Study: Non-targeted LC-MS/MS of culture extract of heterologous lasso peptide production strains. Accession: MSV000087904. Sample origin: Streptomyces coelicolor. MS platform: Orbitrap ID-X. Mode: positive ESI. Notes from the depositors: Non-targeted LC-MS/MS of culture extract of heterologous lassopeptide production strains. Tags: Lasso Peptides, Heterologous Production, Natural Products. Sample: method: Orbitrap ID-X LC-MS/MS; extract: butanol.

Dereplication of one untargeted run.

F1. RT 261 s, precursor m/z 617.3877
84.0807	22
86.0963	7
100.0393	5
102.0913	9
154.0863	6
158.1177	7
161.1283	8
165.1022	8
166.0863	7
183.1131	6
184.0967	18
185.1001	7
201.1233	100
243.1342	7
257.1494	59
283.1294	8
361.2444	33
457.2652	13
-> Ion C28H53N6O9+, likely [M+H]+ of C28H52N6O9; structure open.
Peak formulas, by exact mass: m/z 457.2652 C21H37N4O7+ (C7H16N2O2 lost); m/z 361.2444 C16H33N4O5+; m/z 257.1494 C12H21N2O4+; m/z 243.1342 C11H19N2O4+; m/z 201.1233 C9H17N2O3+; m/z 184.0967 C9H14NO3+; m/z 183.1131 C9H15N2O2+; m/z 166.0863 C9H12NO2+; m/z 165.1022 C9H13N2O+; m/z 161.1283 C7H17N2O2+; m/z 158.1177 C8H16NO2+; m/z 154.0863 C8H12NO2+; m/z 102.0913 C5H12NO+; m/z 100.0393 C4H6NO2+; m/z 86.0963 C5H12N+; m/z 84.0807 C5H10N+

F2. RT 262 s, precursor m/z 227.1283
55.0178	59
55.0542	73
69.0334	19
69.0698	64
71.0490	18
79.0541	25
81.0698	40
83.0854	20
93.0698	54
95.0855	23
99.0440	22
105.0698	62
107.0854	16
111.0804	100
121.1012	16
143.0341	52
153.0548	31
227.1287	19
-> Ion formula C12H19O4+; adduct and structure open. May be an in-source fragment.
Peak formulas, by exact mass: m/z 227.1287 precursor; m/z 153.0548 C8H9O3+ (C4H10O lost); m/z 143.0341 C6H7O4+ (C6H12 lost); m/z 121.1012 C9H13+ (C3H6O4 lost); m/z 111.0804 C7H11O+ (C5H8O3 lost); m/z 107.0854 C8H11+ (C4H8O4 lost); m/z 105.0698 C8H9+ (C4H10O4 lost); m/z 99.0440 C5H7O2+ (C7H12O2 lost); m/z 95.0855 C7H11+ (C5H8O4 lost); m/z 93.0698 C7H9+ (C5H10O4 lost); m/z 83.0854 C6H11+ (C6H8O4 lost); m/z 81.0698 C6H9+ (C6H10O4 lost); m/z 79.0541 C6H7+ (C6H12O4 lost); m/z 71.0490 C4H7O+ (C8H12O3 lost); m/z 69.0698 C5H9+ (C7H10O4 lost); m/z 69.0334 C4H5O+ (C8H14O3 lost); m/z 55.0542 C4H7+ (C8H12O4 lost); m/z 55.0178 C3H3O+ (C9H16O3 lost)

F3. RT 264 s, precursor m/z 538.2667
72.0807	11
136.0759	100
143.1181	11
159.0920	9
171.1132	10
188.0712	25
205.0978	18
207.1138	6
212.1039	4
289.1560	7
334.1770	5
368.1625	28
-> Ion C28H36N5O6+, likely [M+H]+ of C28H35N5O6; structure open.
Peak formulas, by exact mass: m/z 368.1625 C22H24O5+•; m/z 334.1770 C17H24N3O4+; m/z 289.1560 C16H21N2O3+; m/z 207.1138 C11H15N2O2+; m/z 205.0978 C11H13N2O2+; m/z 188.0712 C11H10NO2+; m/z 171.1132 C8H15N2O2+; m/z 159.0920 C10H11N2+; m/z 143.1181 C7H15N2O+; m/z 136.0759 C8H10NO+; m/z 72.0807 C4H10N+

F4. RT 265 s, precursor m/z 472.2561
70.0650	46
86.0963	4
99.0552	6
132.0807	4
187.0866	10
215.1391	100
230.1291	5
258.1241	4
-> Ion formula C24H34N5O5+; adduct and structure open.
Peak formulas, by exact mass: m/z 258.1241 C14H16N3O2+; m/z 230.1291 C13H16N3O+; m/z 215.1391 C10H19N2O3+; m/z 187.0866 C11H11N2O+; m/z 99.0552 C4H7N2O+; m/z 86.0963 C5H12N+; m/z 70.0650 C4H8N+

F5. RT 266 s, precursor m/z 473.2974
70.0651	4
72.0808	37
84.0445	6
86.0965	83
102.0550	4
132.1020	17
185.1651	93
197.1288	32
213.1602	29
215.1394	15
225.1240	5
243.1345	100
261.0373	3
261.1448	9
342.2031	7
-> Ion C22H41N4O7+, likely [M+H]+ of C22H40N4O7; structure open.
Peak formulas, by exact mass: m/z 342.2031 C16H28N3O5+ (C6H13NO2 lost); m/z 261.1448 C11H21N2O5+; m/z 243.1345 C11H19N2O4+; m/z 225.1240 C11H17N2O3+; m/z 215.1394 C10H19N2O3+; m/z 213.1602 C11H21N2O2+; m/z 197.1288 C10H17N2O2+; m/z 185.1651 C10H21N2O+; m/z 132.1020 C6H14NO2+; m/z 86.0965 C5H12N+; m/z 84.0445 C4H6NO+; m/z 72.0808 C4H10N+; m/z 70.0651 C4H8N+

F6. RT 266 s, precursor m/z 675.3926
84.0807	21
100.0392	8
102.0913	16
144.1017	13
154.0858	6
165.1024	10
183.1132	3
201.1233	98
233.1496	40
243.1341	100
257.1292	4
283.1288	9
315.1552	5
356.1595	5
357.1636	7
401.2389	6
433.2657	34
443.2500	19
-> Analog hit: MFO-1 | CC(=O)N(O)CCCCCNC(=O)CCC(=O)N(O)CCCCCNC(=O)CCC(=O)N(O)CCCCC(=O)O | [M+H]+ | delta +99.0684 | +C5H9NO. Likely C30H54N6O11, observed as [M+H]+. The formula is firmer than the structure.
Peak formulas, by exact mass: m/z 433.2657 C19H37N4O7+; m/z 283.1288 C13H19N2O5+; m/z 243.1341 C11H19N2O4+; m/z 201.1233 C9H17N2O3+; m/z 183.1132 C9H15N2O2+; m/z 165.1024 C9H13N2O+; m/z 154.0858 C8H12NO2+; m/z 144.1017 C7H14NO2+; m/z 102.0913 C5H12NO+; m/z 100.0392 C4H6NO2+; m/z 84.0807 C5H10N+

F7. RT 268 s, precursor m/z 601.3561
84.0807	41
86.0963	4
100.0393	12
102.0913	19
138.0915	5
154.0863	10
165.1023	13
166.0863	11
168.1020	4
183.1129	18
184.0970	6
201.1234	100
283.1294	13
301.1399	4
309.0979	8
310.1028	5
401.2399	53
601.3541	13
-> [M+H]+ of deferrioxamine E (C27H48N6O9); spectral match. N1CCCCCN(O)C(=O)CCC(=O)NCCCCCN(O)C(=O)CCC(=O)NCCCCCN(O)C(=O)CCC1=O.
Peak formulas, by exact mass: m/z 601.3541 precursor; m/z 401.2399 C18H33N4O6+; m/z 201.1234 C9H17N2O3+; m/z 184.0970 C9H14NO3+; m/z 183.1129 C9H15N2O2+; m/z 168.1020 C9H14NO2+; m/z 166.0863 C9H12NO2+; m/z 165.1023 C9H13N2O+; m/z 154.0863 C8H12NO2+; m/z 138.0915 C8H12NO+; m/z 102.0913 C5H12NO+; m/z 100.0393 C4H6NO2+; m/z 86.0963 C5H12N+; m/z 84.0807 C5H10N+

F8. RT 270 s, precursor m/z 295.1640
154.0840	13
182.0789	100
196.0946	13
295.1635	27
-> Ion C13H24N2NaO4+, likely [M+Na]+ of C13H24N2O4; structure open.
Peak formulas, by exact mass: m/z 295.1635 precursor; m/z 196.0946 C8H15NNaO3+ (C5H9NO lost); m/z 182.0789 C7H13NNaO3+ (C6H11NO lost); m/z 154.0840 C6H13NNaO2+ (C7H11NO2 lost)

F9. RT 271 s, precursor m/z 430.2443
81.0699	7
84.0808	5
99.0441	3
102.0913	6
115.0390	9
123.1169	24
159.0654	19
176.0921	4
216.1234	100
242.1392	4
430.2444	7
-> Ion formula C21H36NO8+; adduct and structure open.
Peak formulas, by exact mass: m/z 430.2444 precursor; m/z 216.1234 C10H18NO4+; m/z 176.0921 C7H14NO4+; m/z 159.0654 C7H11O4+; m/z 123.1169 C9H15+; m/z 115.0390 C5H7O3+; m/z 102.0913 C5H12NO+; m/z 84.0808 C5H10N+; m/z 81.0699 C6H9+

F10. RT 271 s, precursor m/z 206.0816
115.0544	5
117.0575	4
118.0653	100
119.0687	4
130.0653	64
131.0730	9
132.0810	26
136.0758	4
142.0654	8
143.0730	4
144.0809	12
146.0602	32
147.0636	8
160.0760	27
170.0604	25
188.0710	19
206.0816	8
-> Level 2: Indolelactic acid | C11H11NO3 | [M+H]+ | c1cccc2[nH]cc(CC(O)C(=O)O)c12.
Peak formulas, by exact mass: m/z 206.0816 precursor; m/z 188.0710 C11H10NO2+ (H2O lost); m/z 170.0604 C11H8NO+ (2 H2O lost); m/z 160.0760 C10H10NO+ (CH2O2 lost); m/z 146.0602 C9H8NO+ (C2H4O2 lost); m/z 144.0809 C10H10N+ (CH2O3 lost); m/z 142.0654 C10H8N+ (CH2O2 + H2O lost); m/z 132.0810 C9H10N+ (piece *Cc1c[nH]c2ccccc12); m/z 130.0653 C9H8N+ indolylmethyl (quinolinium); m/z 118.0653 C8H8N+ (piece *c1c[nH]c2ccccc12); m/z 115.0544 C9H7+ (C2H5NO3 lost)

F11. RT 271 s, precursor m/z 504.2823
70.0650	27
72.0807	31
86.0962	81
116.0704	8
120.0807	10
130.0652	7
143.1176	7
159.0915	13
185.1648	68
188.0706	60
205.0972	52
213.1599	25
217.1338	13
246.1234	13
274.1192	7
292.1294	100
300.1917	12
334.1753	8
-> Ion C25H38N5O6+, likely [M+H]+ of C25H37N5O6; structure open.
Peak formulas, by exact mass: m/z 334.1753 C17H24N3O4+ (C8H14N2O2 lost); m/z 300.1917 C14H26N3O4+; m/z 292.1294 C14H18N3O4+; m/z 274.1192 C14H16N3O3+; m/z 246.1234 C13H16N3O2+; m/z 217.1338 C13H17N2O+; m/z 213.1599 C11H21N2O2+; m/z 205.0972 C11H13N2O2+; m/z 188.0706 C11H10NO2+; m/z 185.1648 C10H21N2O+; m/z 159.0915 C10H11N2+; m/z 143.1176 C7H15N2O+; m/z 130.0652 C9H8N+; m/z 120.0807 C8H10N+; m/z 116.0704 C5H10NO2+; m/z 86.0962 C5H12N+; m/z 72.0807 C4H10N+; m/z 70.0650 C4H8N+
Ranked candidates for C25H37N5O6 [M+H]+: CCC(C)C(N)C(=O)NC(C(=O)NC(CO)C(=O)NC(Cc1c[nH]c2ccccc12)C(=O)O)C(C)C (in silico): 10%; other: 90%

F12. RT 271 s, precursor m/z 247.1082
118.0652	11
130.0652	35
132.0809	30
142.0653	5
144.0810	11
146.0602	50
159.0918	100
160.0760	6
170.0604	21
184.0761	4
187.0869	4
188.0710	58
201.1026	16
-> N-Acetyltryptophan, C13H14N2O3, [M+H]+, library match (level 2). SMILES CC(=O)NC(Cc1c[nH]c2ccccc12)C(=O)O.
Peak formulas, by exact mass: m/z 201.1026 C12H13N2O+ (CH2O2 lost); m/z 188.0710 C11H10NO2+ (piece *C(Cc1c[nH]c2ccccc12)C(=O)O); m/z 187.0869 C11H11N2O+ (C2H4O2 lost); m/z 184.0761 C12H10NO+ (CH5NO2 lost); m/z 170.0604 C11H8NO+ (C2H7NO2 lost); m/z 160.0760 C10H10NO+ (C3H5NO2 lost); m/z 159.0918 C10H11N2+ tryptophan immonium; m/z 146.0602 C9H8NO+ (C4H7NO2 lost); m/z 144.0810 C10H10N+ (C3H5NO3 lost); m/z 142.0653 C10H8N+ (C3H7NO3 lost); m/z 132.0809 C9H10N+ (piece *Cc1c[nH]c2ccccc12); m/z 130.0652 C9H8N+ indolylmethyl (quinolinium); m/z 118.0652 C8H8N+ (piece *c1c[nH]c2ccccc12)

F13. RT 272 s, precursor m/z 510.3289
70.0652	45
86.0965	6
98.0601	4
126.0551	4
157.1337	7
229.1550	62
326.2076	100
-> Ion C25H44N5O6+, likely [M+H]+ of C25H43N5O6; structure open.
Peak formulas, by exact mass: m/z 326.2076 C16H28N3O4+ (C9H16N2O2 lost); m/z 229.1550 C11H21N2O3+; m/z 157.1337 C8H17N2O+; m/z 86.0965 C5H12N+; m/z 70.0652 C4H8N+

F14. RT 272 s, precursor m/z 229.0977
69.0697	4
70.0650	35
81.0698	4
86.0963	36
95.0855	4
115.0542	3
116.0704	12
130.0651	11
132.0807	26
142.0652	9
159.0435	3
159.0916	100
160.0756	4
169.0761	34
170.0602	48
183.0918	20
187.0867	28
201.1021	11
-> Ion formula C13H13N2O2+; adduct and structure open.
Peak formulas, by exact mass: m/z 201.1021 C12H13N2O+ (CO lost); m/z 187.0867 C11H11N2O+ (C2H2O lost); m/z 183.0918 C12H11N2+ (CH2O2 lost); m/z 170.0602 C11H8NO+ (C2H5NO lost); m/z 169.0761 C11H9N2+ (C2H4O2 lost); m/z 159.0916 C10H11N2+ (C3H2O2 lost); m/z 142.0652 C10H8N+ (C3H5NO2 lost); m/z 132.0807 C9H10N+ (C4H3NO2 lost); m/z 130.0651 C9H8N+ (C4H5NO2 lost); m/z 81.0698 C6H9+ (C7H4N2O2 lost); m/z 70.0650 C4H8N+ (C9H5NO2 lost)

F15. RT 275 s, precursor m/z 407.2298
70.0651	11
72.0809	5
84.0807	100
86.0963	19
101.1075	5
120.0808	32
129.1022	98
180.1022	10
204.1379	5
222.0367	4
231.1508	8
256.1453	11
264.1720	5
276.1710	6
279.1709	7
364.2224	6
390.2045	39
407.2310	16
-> Ion C20H31N4O5+, likely [M+H]+ of C20H30N4O5; structure open.
Peak formulas, by exact mass: m/z 407.2310 precursor; m/z 364.2224 C19H30N3O4+ (HNCO lost); m/z 279.1709 C15H23N2O3+ (C5H8N2O2 lost); m/z 276.1710 C15H22N3O2+ (C5H9NO3 lost); m/z 256.1453 C15H18N3O+ (C5H13NO4 lost); m/z 204.1379 C13H18NO+; m/z 180.1022 C10H14NO2+; m/z 129.1022 C6H13N2O+; m/z 120.0808 C8H10N+; m/z 101.1075 C5H13N2+; m/z 86.0963 C5H12N+; m/z 84.0807 C5H10N+; m/z 72.0809 C4H10N+; m/z 70.0651 C4H8N+
Ranked candidates for C20H30N4O5 [M+H]+: NCCCCC(N)C(=O)NC(Cc1ccccc1)C(=O)N1CC(O)CC1C(=O)O (in silico): 11%; other: 89%

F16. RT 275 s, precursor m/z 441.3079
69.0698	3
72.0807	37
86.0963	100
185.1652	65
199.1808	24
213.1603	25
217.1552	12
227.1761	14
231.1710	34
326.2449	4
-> Ion C22H41N4O5+, likely [M+H]+ of C22H40N4O5; structure open.
Peak formulas, by exact mass: m/z 231.1710 C11H23N2O3+; m/z 227.1761 C12H23N2O2+; m/z 217.1552 C10H21N2O3+; m/z 213.1603 C11H21N2O2+; m/z 199.1808 C11H23N2O+; m/z 185.1652 C10H21N2O+; m/z 86.0963 C5H12N+; m/z 72.0807 C4H10N+

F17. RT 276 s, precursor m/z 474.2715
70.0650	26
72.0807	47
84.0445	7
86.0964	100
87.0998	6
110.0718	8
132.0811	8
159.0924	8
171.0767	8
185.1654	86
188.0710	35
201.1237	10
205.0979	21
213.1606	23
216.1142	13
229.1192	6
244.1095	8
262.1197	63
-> Ion C24H36N5O5+, likely [M+H]+ of C24H35N5O5; structure open.
Peak formulas, by exact mass: m/z 262.1197 C13H16N3O3+; m/z 229.1192 C10H17N2O4+; m/z 216.1142 C12H14N3O+; m/z 213.1606 C11H21N2O2+; m/z 205.0979 C11H13N2O2+; m/z 201.1237 C9H17N2O3+; m/z 188.0710 C11H10NO2+; m/z 185.1654 C10H21N2O+; m/z 171.0767 C7H11N2O3+; m/z 159.0924 C10H11N2+; m/z 132.0811 C9H10N+; m/z 110.0718 C5H8N3+; m/z 86.0964 C5H12N+; m/z 84.0445 C4H6NO+; m/z 72.0807 C4H10N+; m/z 70.0650 C4H8N+
Ranked candidates for C24H35N5O5 [M+H]+: CC(C)CC(N)C(=O)NC(C(=O)NCC(=O)NC(Cc1c[nH]c2ccccc12)C(=O)O)C(C)C (in silico): 8%; CCC(C)C(N)C(=O)NC(C(=O)NCC(=O)NC(Cc1c[nH]c2ccccc12)C(=O)O)C(C)C (in silico): 5%; other: 87%

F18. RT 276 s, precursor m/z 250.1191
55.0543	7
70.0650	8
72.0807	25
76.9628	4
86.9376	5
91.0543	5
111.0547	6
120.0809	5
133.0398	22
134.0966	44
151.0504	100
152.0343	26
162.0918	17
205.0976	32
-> The ion is best explained as C12H16N3O3+.
Peak formulas, by exact mass: m/z 205.0976 C11H13N2O2+ (CH3NO lost); m/z 162.0918 C10H12NO+ (C2H4N2O2 lost); m/z 152.0343 C7H6NO3+ (C5H10N2 lost); m/z 151.0504 C7H7N2O2+ (C5H9NO lost); m/z 134.0966 C9H12N+ (C3H4N2O3 lost); m/z 133.0398 C7H5N2O+ (C5H11NO2 lost); m/z 120.0809 C8H10N+ (C4H6N2O3 lost); m/z 111.0547 C5H7N2O+ (C7H9NO2 lost); m/z 91.0543 C7H7+ (C5H9N3O3 lost); m/z 72.0807 C4H10N+ (C8H6N2O3 lost); m/z 70.0650 C4H8N+ (C8H8N2O3 lost); m/z 55.0543 C4H7+ (C8H9N3O3 lost)

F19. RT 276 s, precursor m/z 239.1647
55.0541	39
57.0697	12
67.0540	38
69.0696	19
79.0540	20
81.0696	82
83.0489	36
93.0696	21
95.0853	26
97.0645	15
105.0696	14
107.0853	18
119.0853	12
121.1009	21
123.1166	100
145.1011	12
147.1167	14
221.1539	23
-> Ion formula C14H23O3+; adduct and structure open.
Peak formulas, by exact mass: m/z 221.1539 C14H21O2+ (H2O lost); m/z 147.1167 C11H15+ (C3H8O3 lost); m/z 145.1011 C11H13+ (C3H10O3 lost); m/z 123.1166 C9H15+ (C5H8O3 lost); m/z 121.1009 C9H13+ (C5H10O3 lost); m/z 119.0853 C9H11+ (C5H12O3 lost); m/z 107.0853 C8H11+ (C6H12O3 lost); m/z 105.0696 C8H9+ (C6H14O3 lost); m/z 97.0645 C6H9O+ (C8H14O2 lost); m/z 95.0853 C7H11+ (C7H12O3 lost); m/z 93.0696 C7H9+ (C7H14O3 lost); m/z 83.0489 C5H7O+ (C9H16O2 lost); m/z 81.0696 C6H9+ (C8H14O3 lost); m/z 79.0540 C6H7+ (C8H16O3 lost); m/z 69.0696 C5H9+ (C9H14O3 lost); m/z 67.0540 C5H7+ (C9H16O3 lost); m/z 57.0697 C4H9+ (C10H14O3 lost); m/z 55.0541 C4H7+ (C10H16O3 lost)

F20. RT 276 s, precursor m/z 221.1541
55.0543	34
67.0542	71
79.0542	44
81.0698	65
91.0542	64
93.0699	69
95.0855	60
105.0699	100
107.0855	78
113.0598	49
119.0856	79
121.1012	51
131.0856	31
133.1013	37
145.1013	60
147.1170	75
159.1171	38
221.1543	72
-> Ion formula C14H21O2+; adduct and structure open.
Peak formulas, by exact mass: m/z 221.1543 precursor; m/z 159.1171 C12H15+ (C2H6O2 lost); m/z 147.1170 C11H15+ (C3H6O2 lost); m/z 145.1013 C11H13+ (C3H8O2 lost); m/z 133.1013 C10H13+ (C4H8O2 lost); m/z 131.0856 C10H11+ (C4H10O2 lost); m/z 121.1012 C9H13+ (C5H8O2 lost); m/z 119.0856 C9H11+ (C5H10O2 lost); m/z 113.0598 C6H9O2+ (C8H12 lost); m/z 107.0855 C8H11+ (C6H10O2 lost); m/z 105.0699 C8H9+ (C6H12O2 lost); m/z 95.0855 C7H11+ (C7H10O2 lost); m/z 93.0699 C7H9+ (C7H12O2 lost); m/z 91.0542 C7H7+ (C7H14O2 lost); m/z 81.0698 C6H9+ (C8H12O2 lost); m/z 79.0542 C6H7+ (C8H14O2 lost); m/z 67.0542 C5H7+ (C9H14O2 lost); m/z 55.0543 C4H7+ (C10H14O2 lost)

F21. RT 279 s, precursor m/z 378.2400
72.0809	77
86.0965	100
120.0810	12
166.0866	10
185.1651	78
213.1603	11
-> Ion C20H32N3O4+, likely [M+H]+ of C20H31N3O4; structure open.
Peak formulas, by exact mass: m/z 213.1603 C11H21N2O2+ (C9H11NO2 lost); m/z 185.1651 C10H21N2O+ (C10H11NO3 lost); m/z 166.0866 C9H12NO2+; m/z 120.0810 C8H10N+; m/z 86.0965 C5H12N+; m/z 72.0809 C4H10N+
Ranked candidates for C20H31N3O4 [M+H]+: Ile-Val-Phe, CCC(C)C(N)C(=O)NC(C(=O)NC(Cc1ccccc1)C(=O)O)C(C)C: 44%; Leu-Val-Phe, CC(C)CC(N)C(=O)NC(C(=O)NC(Cc1ccccc1)C(=O)O)C(C)C: 4%; Val-Ile-Phe, CCC(C)C(NC(=O)C(N)C(C)C)C(=O)NC(Cc1ccccc1)C(=O)O: 3%; other: 49%

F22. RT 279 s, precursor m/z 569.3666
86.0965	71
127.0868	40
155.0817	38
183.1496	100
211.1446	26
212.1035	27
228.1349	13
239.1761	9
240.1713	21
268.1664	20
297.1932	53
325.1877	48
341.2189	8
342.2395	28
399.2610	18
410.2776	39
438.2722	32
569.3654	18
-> Ion C27H49N6O7+, likely [M+H]+ of C27H48N6O7; structure open.
Peak formulas, by exact mass: m/z 569.3654 precursor; m/z 438.2722 C21H36N5O5+ (C6H13NO2 lost); m/z 399.2610 C19H35N4O5+ (C8H14N2O2 lost); m/z 342.2395 C17H32N3O4+; m/z 341.2189 C16H29N4O4+; m/z 325.1877 C15H25N4O4+; m/z 297.1932 C14H25N4O3+; m/z 268.1664 C13H22N3O3+; m/z 240.1713 C12H22N3O2+; m/z 239.1761 C13H23N2O2+; m/z 228.1349 C10H18N3O3+; m/z 212.1035 C9H14N3O3+; m/z 211.1446 C11H19N2O2+; m/z 183.1496 C10H19N2O+; m/z 155.0817 C7H11N2O2+; m/z 127.0868 C6H11N2O+; m/z 86.0965 C5H12N+

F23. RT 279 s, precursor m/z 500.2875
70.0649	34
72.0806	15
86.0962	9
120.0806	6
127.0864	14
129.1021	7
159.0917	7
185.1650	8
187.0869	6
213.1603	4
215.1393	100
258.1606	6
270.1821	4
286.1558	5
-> Ion C26H38N5O5+, likely [M+H]+ of C26H37N5O5; structure open.
Peak formulas, by exact mass: m/z 286.1558 C16H20N3O2+; m/z 258.1606 C15H20N3O+; m/z 215.1393 C10H19N2O3+; m/z 187.0869 C11H11N2O+; m/z 185.1650 C10H21N2O+; m/z 159.0917 C10H11N2+; m/z 129.1021 C6H13N2O+; m/z 127.0864 C6H11N2O+; m/z 120.0806 C8H10N+; m/z 86.0962 C5H12N+; m/z 72.0806 C4H10N+; m/z 70.0649 C4H8N+
Ranked candidates for C26H37N5O5 [M+H]+: CC(C)C(NC(=O)C1CCCN1C(=O)C(NC(=O)C(N)Cc1c[nH]c2ccccc12)C(C)C)C(=O)O (in silico): 14%; CC(C)C(N)C(=O)NC(Cc1c[nH]c2ccccc12)C(=O)N1CCCC1C(=O)NC(C(=O)O)C(C)C (in silico): 6%; other: 80%

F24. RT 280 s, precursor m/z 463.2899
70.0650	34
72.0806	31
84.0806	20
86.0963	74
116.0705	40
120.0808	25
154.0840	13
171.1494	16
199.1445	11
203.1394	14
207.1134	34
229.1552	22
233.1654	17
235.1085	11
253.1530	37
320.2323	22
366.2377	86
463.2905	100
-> Ion C22H40N4NaO5+, likely [M+Na]+ of C22H40N4O5; structure open.
Peak formulas, by exact mass: m/z 463.2905 precursor; m/z 253.1530 C11H22N2NaO3+; m/z 233.1654 C14H21N2O+; m/z 229.1552 C11H21N2O3+; m/z 207.1134 C11H15N2O2+; m/z 203.1394 C9H19N2O3+; m/z 199.1445 C10H19N2O2+; m/z 171.1494 C9H19N2O+; m/z 154.0840 C6H13NNaO2+; m/z 120.0808 C8H10N+; m/z 116.0705 C5H10NO2+; m/z 86.0963 C5H12N+; m/z 84.0806 C5H10N+; m/z 72.0806 C4H10N+; m/z 70.0650 C4H8N+

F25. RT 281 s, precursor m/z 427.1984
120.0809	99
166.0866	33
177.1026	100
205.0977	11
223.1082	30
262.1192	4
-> Ion C22H27N4O5+, likely [M+H]+ of C22H26N4O5; structure open. Class: Carboxylic acids and derivatives.
Peak formulas, by exact mass: m/z 262.1192 C13H16N3O3+ (C9H11NO2 lost); m/z 223.1082 C11H15N2O3+; m/z 205.0977 C11H13N2O2+; m/z 177.1026 C10H13N2O+; m/z 166.0866 C9H12NO2+; m/z 120.0809 C8H10N+
Ranked candidates for C22H26N4O5 [M+H]+: PheGlyGlyPhe, NC(Cc1ccccc1)C(=O)NCC(=O)NCC(=O)NC(Cc1ccccc1)C(=O)O: 12%; NCC(=O)NC(Cc1ccccc1)C(=O)NCC(=O)NC(Cc1ccccc1)C(=O)O (in silico): 9%; NC(Cc1ccccc1)C(=O)NCC(=O)NC(Cc1ccccc1)C(=O)NCC(=O)O: 3%; NCC(=O)NC(Cc1ccccc1)C(=O)OC(=O)C(Cc1ccccc1)NC(=O)CN (in silico): 3%; other: 73%

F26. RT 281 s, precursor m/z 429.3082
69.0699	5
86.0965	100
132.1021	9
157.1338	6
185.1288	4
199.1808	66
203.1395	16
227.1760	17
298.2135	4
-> Ion C21H41N4O5+, likely [M+H]+ of C21H40N4O5; structure open.
Peak formulas, by exact mass: m/z 227.1760 C12H23N2O2+; m/z 203.1395 C9H19N2O3+; m/z 199.1808 C11H23N2O+; m/z 185.1288 C9H17N2O2+; m/z 157.1338 C8H17N2O+; m/z 132.1021 C6H14NO2+; m/z 86.0965 C5H12N+; m/z 69.0699 C5H9+

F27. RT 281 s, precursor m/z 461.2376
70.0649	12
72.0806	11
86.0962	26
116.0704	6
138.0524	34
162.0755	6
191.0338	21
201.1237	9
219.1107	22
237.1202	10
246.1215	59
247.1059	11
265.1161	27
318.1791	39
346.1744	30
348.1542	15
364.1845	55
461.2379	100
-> Ion C21H34N4NaO6+, likely [M+Na]+ of C21H34N4O6; structure open.
Peak formulas, by exact mass: m/z 461.2379 precursor; m/z 364.1845 C16H27N3NaO5+ (C5H7NO lost); m/z 346.1744 C16H25N3NaO4+ (C5H9NO2 lost); m/z 318.1791 C15H25N3NaO3+ (C6H9NO3 lost); m/z 265.1161 C11H18N2NaO4+ (C10H16N2O2 lost); m/z 247.1059 C11H16N2NaO3+; m/z 246.1215 C11H17N3NaO2+; m/z 219.1107 C10H16N2NaO2+; m/z 201.1237 C9H17N2O3+; m/z 162.0755 C6H12NO4+; m/z 138.0524 C5H9NNaO2+; m/z 116.0704 C5H10NO2+; m/z 86.0962 C5H12N+; m/z 72.0806 C4H10N+; m/z 70.0649 C4H8N+

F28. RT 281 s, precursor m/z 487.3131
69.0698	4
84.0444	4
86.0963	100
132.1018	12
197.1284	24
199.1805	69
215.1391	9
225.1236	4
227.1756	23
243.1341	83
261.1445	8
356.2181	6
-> Ion C23H43N4O7+, likely [M+H]+ of C23H42N4O7; structure open.
Peak formulas, by exact mass: m/z 356.2181 C17H30N3O5+ (C6H13NO2 lost); m/z 261.1445 C11H21N2O5+; m/z 243.1341 C11H19N2O4+; m/z 227.1756 C12H23N2O2+; m/z 215.1391 C10H19N2O3+; m/z 199.1805 C11H23N2O+; m/z 197.1284 C10H17N2O2+; m/z 132.1018 C6H14NO2+; m/z 86.0963 C5H12N+; m/z 69.0698 C5H9+

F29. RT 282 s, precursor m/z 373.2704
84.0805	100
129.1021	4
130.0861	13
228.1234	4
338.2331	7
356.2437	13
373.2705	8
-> Ion C19H37N2O5+, likely [M+H]+ of C19H36N2O5; structure open. Class: Carboxylic acids and derivatives.
Peak formulas, by exact mass: m/z 373.2705 precursor; m/z 356.2437 C19H34NO5+ (NH3 lost); m/z 338.2331 C19H32NO4+ (H2O + NH3 lost); m/z 228.1234 C11H18NO4+ (C8H19NO lost); m/z 130.0861 C6H12NO2+; m/z 84.0805 C5H10N+
